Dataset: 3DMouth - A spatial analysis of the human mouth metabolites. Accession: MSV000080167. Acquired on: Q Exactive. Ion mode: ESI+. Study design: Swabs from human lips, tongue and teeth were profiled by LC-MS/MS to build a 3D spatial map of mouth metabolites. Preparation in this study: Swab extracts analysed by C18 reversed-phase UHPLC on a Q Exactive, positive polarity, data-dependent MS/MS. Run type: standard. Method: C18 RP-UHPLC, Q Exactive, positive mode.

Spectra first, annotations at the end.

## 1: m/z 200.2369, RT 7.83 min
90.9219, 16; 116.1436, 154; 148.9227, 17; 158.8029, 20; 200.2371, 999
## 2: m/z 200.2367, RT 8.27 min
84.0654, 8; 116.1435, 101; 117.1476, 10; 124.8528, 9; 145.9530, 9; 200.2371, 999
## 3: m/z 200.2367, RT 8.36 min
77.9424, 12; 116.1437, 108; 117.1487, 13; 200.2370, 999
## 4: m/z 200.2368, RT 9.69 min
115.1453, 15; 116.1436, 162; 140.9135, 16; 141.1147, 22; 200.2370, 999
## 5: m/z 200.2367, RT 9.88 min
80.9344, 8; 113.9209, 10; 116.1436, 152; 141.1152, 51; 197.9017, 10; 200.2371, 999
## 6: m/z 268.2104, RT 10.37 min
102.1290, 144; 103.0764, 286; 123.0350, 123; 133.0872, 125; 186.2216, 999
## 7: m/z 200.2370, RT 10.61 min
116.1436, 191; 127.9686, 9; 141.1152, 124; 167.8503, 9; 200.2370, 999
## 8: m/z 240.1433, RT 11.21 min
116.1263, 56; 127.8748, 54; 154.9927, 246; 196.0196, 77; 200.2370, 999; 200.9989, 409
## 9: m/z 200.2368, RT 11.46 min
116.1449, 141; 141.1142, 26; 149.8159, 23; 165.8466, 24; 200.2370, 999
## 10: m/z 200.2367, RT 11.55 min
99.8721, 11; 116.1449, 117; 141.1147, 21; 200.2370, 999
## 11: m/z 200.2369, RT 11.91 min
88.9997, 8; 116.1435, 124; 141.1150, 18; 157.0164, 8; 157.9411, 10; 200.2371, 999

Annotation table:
1 (200.2369): The ion is C13H30N+. Confidence 0.99.
Annotated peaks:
  m/z 116.1436 C7H18N+ (loss of C6H12)
  m/z 200.2371 precursor
2 (200.2367): The ion is C13H30N+. Likely class: Organonitrogen compounds. Confidence 0.94.
Annotated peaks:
  m/z 116.1435 C7H18N+ (loss of C6H12)
  m/z 200.2371 precursor
3 (200.2367): The ion is C13H30N+. Confidence 0.97.
Annotated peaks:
  m/z 116.1437 C7H18N+ (loss of C6H12)
  m/z 200.2370 precursor
4 (200.2368): The ion is C13H30N+.
Annotated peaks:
  m/z 116.1436 C7H18N+ (loss of C6H12)
  m/z 200.2370 precursor
5 (200.2367): The ion is C13H30N+. Likely class: Organonitrogen compounds. Confidence 0.94.
Annotated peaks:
  m/z 116.1436 C7H18N+ (loss of C6H12)
  m/z 200.2371 precursor
6 (268.2104): Not annotated.
7 (200.2370): The ion is C13H30N+. Likely class: Organonitrogen compounds.
Annotated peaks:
  m/z 116.1436 C7H18N+ (loss of C6H12)
  m/z 200.2370 precursor
8 (240.1433): Not annotated.
9 (200.2368): The ion is C13H30N+.
Annotated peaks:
  m/z 116.1449 C7H18N+ (loss of C6H12)
  m/z 200.2370 precursor
10 (200.2367): The ion is C13H30N+. Likely class: Organonitrogen compounds.
Annotated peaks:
  m/z 116.1449 C7H18N+ (loss of C6H12)
  m/z 200.2370 precursor
11 (200.2369): The ion is C13H30N+. Likely class: Organonitrogen compounds.
Annotated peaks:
  m/z 116.1435 C7H18N+ (loss of C6H12)
  m/z 200.2371 precursor
